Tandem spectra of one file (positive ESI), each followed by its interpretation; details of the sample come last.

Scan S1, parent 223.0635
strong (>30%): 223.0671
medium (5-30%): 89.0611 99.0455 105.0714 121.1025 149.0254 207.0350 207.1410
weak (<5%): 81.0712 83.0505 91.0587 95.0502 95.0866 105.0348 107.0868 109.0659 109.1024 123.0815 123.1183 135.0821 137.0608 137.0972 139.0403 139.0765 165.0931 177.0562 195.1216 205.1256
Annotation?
Unassigned. RT = 27 s

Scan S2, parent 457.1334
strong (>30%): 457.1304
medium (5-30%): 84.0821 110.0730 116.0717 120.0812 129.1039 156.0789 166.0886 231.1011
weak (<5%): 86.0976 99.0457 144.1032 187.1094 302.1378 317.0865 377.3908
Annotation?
No confident match or formula. RT = 37 s

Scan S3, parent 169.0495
strong (>30%): 95.0496 [C6H7O+] 109.0287 [C6H5O2+] 109.0651 141.0546 [C7H9O3+] 169.0494 [C8H9O4+ precursor]
medium (5-30%): 79.0548 [C6H7+] 81.0341 [C5H5O+] 81.0705 [C6H9+] 83.0497 [C5H7O+] 85.0290 [C4H5O2+] 94.0656 95.0859 97.0651 [C6H9O+] 107.0859 111.0444 [C6H7O2+] 111.0807 120.0808 123.0443 [C7H7O2+] 123.0806 124.0759 125.0599 [C7H9O2+] 126.0313 [C6H6O3+•] 139.0388 [C7H7O3+] 142.0583 142.0862 151.0389 [C8H7O3+] 151.0754 153.0909
Best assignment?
The ion is C8H9O4+. RT = 37 s

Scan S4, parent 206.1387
strong (>30%): 76.0763 [C3H10NO+] 102.0553 [C4H8NO2+] 188.1280 [C9H18NO3+] 206.1385 [C9H20NO4+ precursor]
medium (5-30%): 85.0653 [C5H9O+] 95.0496 [C6H7O+] 103.0756 [C5H11O2+] 170.1175 [C9H16NO2+] 171.0651 189.1309
weak (<5%): 120.0808
Identity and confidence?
[M+H]+ of C9H19NO4. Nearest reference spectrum Dexpanthenol, CC(C)(CO)C(O)C(=O)NCCCO; the fit is partial, so an isomer is as likely. RT = 38 s

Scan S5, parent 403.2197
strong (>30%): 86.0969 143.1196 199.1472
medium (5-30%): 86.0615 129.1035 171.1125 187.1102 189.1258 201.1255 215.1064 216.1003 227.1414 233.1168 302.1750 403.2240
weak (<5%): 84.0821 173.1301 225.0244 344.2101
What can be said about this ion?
Not annotated. RT = 39 s

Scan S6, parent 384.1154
strong (>30%): 252.0725 [C9H10N5O4+ from *n1cnc2c(NC(CC(=O)O)C(=O)O)ncnc21]
medium (5-30%): 136.0618 [C5H6N5+ protonated adenine] 162.0773 188.0566 206.0672 234.0621 253.0755 384.1150 [C14H18N5O8+ precursor]
weak (<5%): 192.0513
Which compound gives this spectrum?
Putatively S-N6-succinyladenosine (C14H17N5O8, [M+H]+): C(C(=O)O)C(Nc1ncnc2c1ncn2C1OC(CO)C(O)C1O)C(=O)O. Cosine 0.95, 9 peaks. RT = 48 s

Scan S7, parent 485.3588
strong (>30%): 102.0917 [C5H12NO+] 184.1696 [C11H22NO+] 485.3584 [C26H49N2O6+ precursor]
medium (5-30%): 84.0814 [C5H10N+] 123.1184 128.1087 140.0701 [C7H10NO2+] 185.1732 202.1069 [C9H16NO4+] 203.0555 [C8H11O6+] 302.1958 [C15H28NO5+] 385.2695 [C20H37N2O5+]
Annotation?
Likely formula C26H48N2O6 ([M+H]+, ion C26H49N2O6+). RT = 48 s.
Possible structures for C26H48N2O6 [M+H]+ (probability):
  CC1(C)CC(OC(=O)CCC(=O)OC2CC(C)(C)N(CCO)C(C)(C)C2)CC(C)(C)N1CCO: 0.49
  CCON1C(C)(C)CC(OC(=O)CCC(=O)OC2CC(C)(C)N(OCC)C(C)(C)C2)CC1(C)C: 0.05
  other: 0.46

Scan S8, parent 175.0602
strong (>30%): 105.0186 [C3H5O4+] 129.0183 [C5H5O4+] 133.0496 [C5H9O4+] 157.0495 [C7H9O4+]
medium (5-30%): 83.0133 [C4H3O2+] 87.0082 [C3H3O3+] 87.0446 [C4H7O2+] 97.0652 [C6H9O+] 101.0237 [C4H5O3+] 111.0080 [C5H3O3+] 113.0601 [C6H9O2+] 115.0392 [C5H7O3+] 116.0708 130.0975 134.0529 139.0026 141.0547 141.0909 158.0528 158.0925 159.0652 159.0771
weak (<5%): 129.0546 [C6H9O3+] 130.0214
Best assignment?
The ion is C7H11O5+. RT = 51 s

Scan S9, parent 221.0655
strong (>30%): 129.0183 [C5H5O4+] 139.0025 157.0133 [C6H5O5+] 157.0495 [C7H9O4+]
medium (5-30%): 91.0547 [C7H7+] 105.0186 [C3H5O4+] 111.0080 [C5H3O3+] 133.0496 [C5H9O4+] 158.0528 185.0444 [C8H9O5+]
weak (<5%): 115.0392 [C5H7O3+]
What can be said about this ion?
The ion is C8H13O7+. RT = 53 s

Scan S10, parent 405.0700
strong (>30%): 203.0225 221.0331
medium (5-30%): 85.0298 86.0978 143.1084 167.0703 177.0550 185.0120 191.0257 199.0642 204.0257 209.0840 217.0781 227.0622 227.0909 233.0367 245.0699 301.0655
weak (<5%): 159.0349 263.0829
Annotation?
No annotation. RT = 55 s

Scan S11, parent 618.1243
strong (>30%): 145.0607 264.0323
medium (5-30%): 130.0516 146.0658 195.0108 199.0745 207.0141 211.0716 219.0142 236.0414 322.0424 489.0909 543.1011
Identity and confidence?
No annotation. RT = 55 s

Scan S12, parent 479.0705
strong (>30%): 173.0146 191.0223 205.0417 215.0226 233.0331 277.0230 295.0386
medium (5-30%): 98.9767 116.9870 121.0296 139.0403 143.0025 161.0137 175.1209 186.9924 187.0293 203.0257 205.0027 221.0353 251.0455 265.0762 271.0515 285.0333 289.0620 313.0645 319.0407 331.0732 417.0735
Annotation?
Unknown. RT = 55 s

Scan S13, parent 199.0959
strong (>30%): 95.0496 [C6H7O+] 99.0444 [C5H7O2+] 123.0443 [C7H7O2+] 139.0753 [C8H11O2+] 140.0468 [C7H8O3+•] 155.0704 [C8H11O3+] 164.0728
medium (5-30%): 86.0606 93.0713 95.0860 [C7H11+] 97.0288 [C5H5O2+] 97.0662 107.0871 109.0651 [C7H9O+] 111.0443 [C6H7O2+] 111.0808 [C7H11O+] 118.0479 121.0665 135.0805 [C9H11O+] 136.0773 141.0532 141.0928 153.0909 [C9H13O2+] 163.0753 [C10H11O2+] 171.0854 181.0523 181.0885 199.0982 [C10H15O4+ precursor]
Identity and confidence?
Likely formula C10H14O4 ([M+H]+, ion C10H15O4+). RT = 56 s

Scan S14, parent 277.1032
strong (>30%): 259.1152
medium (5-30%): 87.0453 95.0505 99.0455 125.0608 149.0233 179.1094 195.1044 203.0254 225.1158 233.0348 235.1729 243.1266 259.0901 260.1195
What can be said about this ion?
Not annotated. RT = 56 s

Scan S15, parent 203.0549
strong (>30%): 111.0081 [C5H3O3+] 133.0497 [C5H9O4+] 139.0026 157.0132 [C6H5O5+] 157.0495 [C7H9O4+]
medium (5-30%): 81.0705 [C6H9+] 86.0606 105.0187 [C3H5O4+] 109.0652 125.0600 [C7H9O2+] 127.0755 129.0183 [C5H5O4+] 140.0060 141.0910 169.0860 171.0855 184.1333 185.0446 [C8H9O5+] 187.0966
weak (<5%): 87.0445 [C4H7O2+] 99.0808 115.0394 [C5H7O3+] 139.0754 158.0165 185.0121 203.0517
What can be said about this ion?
The ion is C8H11O6+. RT = 58 s

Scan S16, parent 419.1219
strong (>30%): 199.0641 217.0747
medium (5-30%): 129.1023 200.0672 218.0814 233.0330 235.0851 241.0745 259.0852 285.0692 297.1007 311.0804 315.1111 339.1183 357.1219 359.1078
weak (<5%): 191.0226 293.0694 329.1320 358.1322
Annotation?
No confident match or formula. RT = 58 s

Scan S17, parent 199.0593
strong (>30%): 95.0496 [C6H7O+] 140.0468 [C7H8O3+•]
medium (5-30%): 86.0606 93.0703 97.0289 [C5H5O2+] 99.0445 109.0651 118.0464 123.0442 [C7H7O2+] 135.0806 136.0755 139.0753 141.0523 153.0910 155.0702 [C8H11O3+] 163.0754 164.0703 171.0854 181.0496 [C9H9O4+] 181.0883 199.0632
weak (<5%): 111.0808
Which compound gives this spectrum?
Tentative: Syringic acid (C9H10O5, [M+H]+), COc1cc(C(=O)O)cc(OC)c1O, or a close isomer. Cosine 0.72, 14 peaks. RT = 58 s

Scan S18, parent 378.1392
strong (>30%): 140.0468 [C7H8O3+•] 155.0702 [C8H11O3+] 199.0601 [C9H11O5+]
medium (5-30%): 85.0290 [C4H5O2+] 95.0496 [C6H7O+] 123.0442 [C7H7O2+] 156.0738 181.0495 [C9H9O4+] 200.0634
weak (<5%): 141.0500 180.0863 [C6H14NO5+]
Which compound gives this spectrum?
Glucosyringic acid, COc1cc(C(=O)O)cc(OC)c1OC1OC(CO)C(O)C(O)C1O or a close isomer (C15H20O10, [M+NH4]+). Likely class: Tannins. RT = 59 s.
Possible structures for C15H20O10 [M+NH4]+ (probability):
  Glucosyringic acid, COc1cc(C(=O)O)cc(OC)c1OC1OC(CO)C(O)C(O)C1O: 0.40
  Benzoic acid + 1O, 2MeO, O-Hex, COc1cc(C(=O)OC2OC(CO)C(O)C(O)C2O)cc(OC)c1O: 0.12
  other: 0.48

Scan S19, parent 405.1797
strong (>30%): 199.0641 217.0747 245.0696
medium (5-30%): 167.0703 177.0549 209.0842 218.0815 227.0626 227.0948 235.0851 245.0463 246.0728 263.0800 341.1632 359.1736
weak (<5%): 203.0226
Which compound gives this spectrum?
No annotation. RT = 59 s

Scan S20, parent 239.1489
strong (>30%): 89.0602 [C4H9O2+] 133.0860
medium (5-30%): 90.0635 239.1487 [C10H23O6+ precursor]
weak (<5%): 177.1120 [C8H17O4+]
Best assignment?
The ion is C10H23O6+. May be an in-source fragment. RT = 60 s

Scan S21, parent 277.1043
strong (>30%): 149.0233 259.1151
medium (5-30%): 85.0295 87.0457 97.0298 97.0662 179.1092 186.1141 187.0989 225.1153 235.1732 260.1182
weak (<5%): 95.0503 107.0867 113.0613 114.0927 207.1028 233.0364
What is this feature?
No annotation. RT = 62 s

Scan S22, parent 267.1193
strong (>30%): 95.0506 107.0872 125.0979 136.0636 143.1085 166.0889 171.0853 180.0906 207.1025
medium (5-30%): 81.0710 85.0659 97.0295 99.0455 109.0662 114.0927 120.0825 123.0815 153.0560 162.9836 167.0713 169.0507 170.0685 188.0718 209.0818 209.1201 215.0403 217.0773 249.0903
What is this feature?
No confident match or formula. RT = 62 s

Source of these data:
Source given for the study: environmental samples
Instrument: Q-Exactive
Preparation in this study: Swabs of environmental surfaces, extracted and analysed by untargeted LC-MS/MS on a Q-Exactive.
Setting: human habitat
Material: environmental swab
Project: MS Human Habitat Group 2
